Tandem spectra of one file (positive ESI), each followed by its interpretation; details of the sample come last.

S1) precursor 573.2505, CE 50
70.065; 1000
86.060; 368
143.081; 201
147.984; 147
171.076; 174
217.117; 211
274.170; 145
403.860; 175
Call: Likely formula C23H36N6O11 ([M+H]+, ion C23H37N6O11+). RT 11.8 min.
Fragment ions: 171.076 C7H11N2O3+; 143.081 C6H11N2O2+; 86.060 C4H8NO+; 70.065 C4H8N+

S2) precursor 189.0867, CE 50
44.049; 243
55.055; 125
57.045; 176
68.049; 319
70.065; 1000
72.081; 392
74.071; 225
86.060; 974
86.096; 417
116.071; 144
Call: The ion is C7H13N2O4+. Class: Carboxylic acids and derivatives. May be an in-source fragment. RT 11.8 min.
Fragment ions: 116.071 C5H10NO2+; 86.096 C5H12N+; 86.060 C4H8NO+; 72.081 C4H10N+; 70.065 C4H8N+; 68.049 C4H6N+; 57.045 C2H5N2+; 55.055 C4H7+; 44.049 C2H6N+

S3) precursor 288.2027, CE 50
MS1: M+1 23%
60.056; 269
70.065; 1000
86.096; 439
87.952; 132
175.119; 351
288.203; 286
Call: Likely formula C12H25N5O3 ([M+H]+, ion C12H26N5O3+). Class: Carboxylic acids and derivatives. RT 11.8 min.
Fragment ions: 288.203 precursor; 175.119 C6H15N4O2+; 86.096 C5H12N+; 70.065 C4H8N+

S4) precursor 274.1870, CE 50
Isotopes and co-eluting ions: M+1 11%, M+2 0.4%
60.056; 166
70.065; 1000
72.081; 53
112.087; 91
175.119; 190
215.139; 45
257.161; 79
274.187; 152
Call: Likely formula C11H23N5O3 ([M+H]+, ion C11H24N5O3+). RT 11.8 min.
Fragment ions: 274.187 precursor; 257.161 C11H21N4O3+; 215.139 C10H19N2O3+; 175.119 C6H15N4O2+; 112.087 C5H10N3+; 72.081 C4H10N+; 70.065 C4H8N+
Possible structures for C11H23N5O3 [M+H]+ (probability): Arg-Val, CC(C)C(NC(=O)C(N)CCCNC(=N)N)C(=O)O: 0.16; other: 0.84

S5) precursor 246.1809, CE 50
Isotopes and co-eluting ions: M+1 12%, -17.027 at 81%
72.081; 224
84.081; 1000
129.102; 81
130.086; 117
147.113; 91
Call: Likely formula C11H23N3O3 ([M+H]+, ion C11H24N3O3+). RT 11.8 min.
Fragment ions: 147.113 C6H15N2O2+; 130.086 C6H12NO2+; 129.102 C6H13N2O+; 84.081 C5H10N+; 72.081 C4H10N+
Possible structures for C11H23N3O3 [M+H]+ (probability): Lysylvaline, CC(C)C(NC(=O)C(N)CCCCN)C(=O)O: 0.30; Valyllysine, CC(C)C(N)C(=O)NC(CCCCN)C(=O)O: 0.05; other: 0.65

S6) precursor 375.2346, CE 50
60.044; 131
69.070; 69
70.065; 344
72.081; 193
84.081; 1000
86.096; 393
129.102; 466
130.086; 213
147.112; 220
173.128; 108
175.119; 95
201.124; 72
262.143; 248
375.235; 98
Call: Likely formula C15H30N6O5 ([M+H]+, ion C15H31N6O5+). RT 11.8 min.
Fragment ions: 375.235 precursor; 201.124 C9H17N2O3+; 175.119 C6H15N4O2+; 173.128 C8H17N2O2+; 147.112 C6H15N2O2+; 130.086 C6H12NO2+; 129.102 C6H13N2O+; 86.096 C5H12N+; 84.081 C5H10N+; 72.081 C4H10N+; 70.065 C4H8N+; 69.070 C5H9+; 60.044 C2H6NO+

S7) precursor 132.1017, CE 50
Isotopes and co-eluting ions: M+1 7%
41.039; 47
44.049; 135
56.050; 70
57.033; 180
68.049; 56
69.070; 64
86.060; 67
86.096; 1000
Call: Tentative: Leucine (C6H13NO2, [M+H]+), C(N)(CC(C)C)C(=O)O, or a close isomer. Alternative with the same formula: Norleucine (CCCCC(N)C(=O)O). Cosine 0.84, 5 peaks. RT 11.8 min.
Fragment ions: 86.096 C5H12N+; 69.070 C5H9+; 44.049 C2H6N+; 41.039 C3H5+

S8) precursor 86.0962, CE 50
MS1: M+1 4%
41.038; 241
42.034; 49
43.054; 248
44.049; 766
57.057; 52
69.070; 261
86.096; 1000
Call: The ion is C5H12N+. May be an in-source fragment. RT 11.8 min.
Fragment ions: 86.096 precursor; 69.070 C5H9+; 44.049 C2H6N+; 43.054 C3H7+; 42.034 C2H4N+; 41.038 C3H5+

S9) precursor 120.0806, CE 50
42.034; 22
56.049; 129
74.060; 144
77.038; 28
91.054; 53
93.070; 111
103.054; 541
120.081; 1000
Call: The ion is C8H10N+. May be an in-source fragment. RT 11.8 min.
Fragment ions: 120.081 precursor; 103.054 C8H7+; 93.070 C7H9+; 91.054 C7H7+; 77.038 C6H5+; 56.049 C3H6N+; 42.034 C2H4N+

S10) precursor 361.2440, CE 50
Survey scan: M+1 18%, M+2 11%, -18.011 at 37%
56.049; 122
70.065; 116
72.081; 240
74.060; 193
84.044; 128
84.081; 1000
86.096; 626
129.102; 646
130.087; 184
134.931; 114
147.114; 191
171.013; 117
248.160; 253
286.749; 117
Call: Likely formula C16H32N4O5 ([M+H]+, ion C16H33N4O5+). Class: Polypeptides. RT 11.9 min.
Fragment ions: 248.160 C10H22N3O4+; 130.087 C6H12NO2+; 129.102 C6H13N2O+; 86.096 C5H12N+; 84.081 C5H10N+; 84.044 C4H6NO+; 74.060 C3H8NO+; 72.081 C4H10N+; 70.065 C4H8N+; 56.049 C3H6N+
Possible structures for C16H32N4O5 [M+H]+ (probability): isoleucylthreonyllysine, CCC(C)C(N)C(=O)NC(C(=O)NC(CCCCN)C(=O)O)C(C)O: 0.47; leucylthreonyllysine, CC(C)CC(N)C(=O)NC(C(=O)NC(CCCCN)C(=O)O)C(C)O: 0.05; other: 0.48

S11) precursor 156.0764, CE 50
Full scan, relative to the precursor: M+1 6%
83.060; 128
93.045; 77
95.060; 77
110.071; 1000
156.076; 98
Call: [M+H]+, C6H9N3O2, C(=O)(O)C(N)Cc1cnc[nH]1, histidine [level 2]. RT 11.9 min.
Fragment ions: 156.076 precursor; 110.071 C5H8N3+ histidine immonium; 95.060 C5H7N2+; 93.045 C5H5N2+; 83.060 C4H7N2+

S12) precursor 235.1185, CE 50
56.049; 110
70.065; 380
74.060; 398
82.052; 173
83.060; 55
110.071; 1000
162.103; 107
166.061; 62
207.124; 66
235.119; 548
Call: Cyclo(his-pro), C11H14N4O2, [M+H]+, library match (level 2). SMILES O=C1NC(Cc2cnc[nH]2)C(=O)N2CCCC12. RT 11.9 min.
Fragment ions: 235.119 precursor; 207.124 C10H15N4O+; 166.061 C7H8N3O2+; 162.103 C9H12N3+; 110.071 C5H8N3+; 83.060 C4H7N2+; 70.065 C4H8N+; 56.049 C3H6N+

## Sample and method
Organism: Escherichia coli
Instrument: Thermo Orbitrap Exploris 240
Material: culture supernatant
Time: 0 h
Dose: 4x MIC
Strain: clinical isolate
Project: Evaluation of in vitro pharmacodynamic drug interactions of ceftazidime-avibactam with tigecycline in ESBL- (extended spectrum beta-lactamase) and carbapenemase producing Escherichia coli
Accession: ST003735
